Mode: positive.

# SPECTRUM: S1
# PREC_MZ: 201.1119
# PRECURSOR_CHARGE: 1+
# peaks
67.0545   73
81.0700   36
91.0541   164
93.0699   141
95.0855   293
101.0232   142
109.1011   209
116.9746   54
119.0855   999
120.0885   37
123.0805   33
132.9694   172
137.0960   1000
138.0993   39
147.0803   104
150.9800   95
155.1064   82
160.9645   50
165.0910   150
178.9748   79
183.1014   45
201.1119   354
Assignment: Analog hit: Hydroxysebacic acid | O=C(O)CCCCCCC(O)CC(=O)O | [M+H]+ | delta -18.0106 | -H2O. Ion formula C10H17O4+. The link is tentative. Retention time: 3.0 min.
Peak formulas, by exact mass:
  67.0545 C5H7+ (loss of C5H10O4)
  91.0541 C7H7+ (loss of C3H10O4)
  93.0699 C7H9+ (loss of C3H8O4)
  95.0855 C7H11+ (loss of C3H6O4)
  101.0232 C4H5O3+ (loss of C6H12O)
  109.1011 C8H13+ (loss of C2H4O4)
  119.0855 C9H11+ (loss of CH6O4)
  123.0805 C8H11O+ (loss of C2H6O3)
  137.0960 C9H13O+ (loss of CH2O2 + H2O)
  147.0803 C10H11O+ (loss of 3 H2O)
  155.1064 C9H15O2+ (loss of CH2O2)
  165.0910 C10H13O2+ (loss of 2 H2O)
  183.1014 C10H15O3+ (loss of H2O)
  201.1119 C10H17O4+ precursor

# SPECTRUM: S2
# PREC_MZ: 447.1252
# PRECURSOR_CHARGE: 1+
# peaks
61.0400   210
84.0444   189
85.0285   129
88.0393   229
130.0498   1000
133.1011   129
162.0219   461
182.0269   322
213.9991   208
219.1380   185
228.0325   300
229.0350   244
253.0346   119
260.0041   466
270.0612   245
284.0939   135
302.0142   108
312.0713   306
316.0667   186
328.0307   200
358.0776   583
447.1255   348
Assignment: Ion C18H27N2O7S2+, likely [M+H]+ of C18H26N2O7S2; structure open. Likely class: Carboxylic acids and derivatives. Retention time: 3.1 min.
Peak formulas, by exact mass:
  84.0444 C4H6NO+
  85.0285 C4H5O2+
  88.0393 C3H6NO2+
  130.0498 C5H8NO3+
  133.1011 C10H13+
  162.0219 C5H8NO3S+
  182.0269 C8H8NO2S+
  213.9991 C8H8NO2S2+
  219.1380 C14H19O2+
  228.0325 C9H10NO4S+
  260.0041 C9H10NO4S2+ (loss of C9H17NO3)
  284.0939 C13H18NO4S+ (loss of C5H9NO3S)
  302.0142 C11H12NO5S2+ (loss of C7H15NO2)
  312.0713 C14H18NO3S2+ (loss of C4H9NO4)
  316.0667 C13H18NO4S2+ (loss of C5H9NO3)
  328.0307 C13H14NO5S2+ (loss of C5H13NO2)
  358.0776 C15H20NO5S2+ (loss of C3H7NO2)
  447.1255 C18H27N2O7S2+ precursor

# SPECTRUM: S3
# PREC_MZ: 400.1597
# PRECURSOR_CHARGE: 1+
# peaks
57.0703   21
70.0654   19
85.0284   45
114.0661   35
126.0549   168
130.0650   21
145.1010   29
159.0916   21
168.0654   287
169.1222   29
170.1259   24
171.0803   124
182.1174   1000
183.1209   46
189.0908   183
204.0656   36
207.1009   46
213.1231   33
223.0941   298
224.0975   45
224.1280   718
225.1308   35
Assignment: Ion C18H26NO9+, likely [M+H]+ of C18H25NO9; structure open. Likely class: Organooxygen compounds. Retention time: 2.9 min.
Peak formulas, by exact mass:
  85.0284 C4H5O2+
  126.0549 C6H8NO2+
  168.0654 C8H10NO3+
  171.0803 C12H11O+
  182.1174 C10H16NO2+
  189.0908 C12H13O2+
  207.1009 C12H15O3+ (loss of C6H11NO6)
  224.1280 C12H18NO3+ (loss of C6H8O6)

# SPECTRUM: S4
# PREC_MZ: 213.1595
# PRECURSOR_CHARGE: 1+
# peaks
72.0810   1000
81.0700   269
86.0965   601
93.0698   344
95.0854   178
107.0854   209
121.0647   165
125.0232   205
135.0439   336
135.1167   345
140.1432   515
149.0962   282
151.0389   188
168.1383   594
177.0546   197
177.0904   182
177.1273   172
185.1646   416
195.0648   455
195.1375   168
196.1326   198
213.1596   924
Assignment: Ion formula C11H21N2O2+; adduct and structure open. Likely class: Carboxylic acids and derivatives. Retention time: 3.0 min.
Peak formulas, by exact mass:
  72.0810 C4H10N+ (loss of C7H11NO2)
  81.0700 C6H9+ (loss of C5H12N2O2)
  86.0965 C5H12N+ (loss of C6H9NO2)
  93.0698 C7H9+ (loss of C4H12N2O2)
  95.0854 C7H11+ (loss of C4H10N2O2)
  107.0854 C8H11+ (loss of C3H10N2O2)
  121.0647 C8H9O+ (loss of C3H12N2O)
  135.1167 C10H15+ (loss of CH6N2O2)
  140.1432 C9H18N+ (loss of C2H3NO2)
  149.0962 C10H13O+ (loss of CH8N2O)
  168.1383 C10H18NO+ (loss of CH3NO)
  185.1646 C10H21N2O+ (loss of CO)
  196.1326 C11H18NO2+ (loss of NH3)
  213.1596 C11H21N2O2+ precursor

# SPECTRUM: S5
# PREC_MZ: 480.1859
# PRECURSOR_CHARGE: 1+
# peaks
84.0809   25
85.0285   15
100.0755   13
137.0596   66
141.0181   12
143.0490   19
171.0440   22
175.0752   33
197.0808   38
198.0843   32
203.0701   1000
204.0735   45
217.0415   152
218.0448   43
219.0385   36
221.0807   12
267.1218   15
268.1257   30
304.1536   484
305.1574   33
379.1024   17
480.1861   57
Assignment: Not annotated. Retention time: 3.0 min.

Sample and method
Organism: Homo sapiens
Instrument: Q Exactive
Sample metadata: method: C18 RP-UHPLC, positive mode, Q Exactive; material: urine
Title: IIN - Seed Urine Data
Tags: Urine, Diabetes, Human
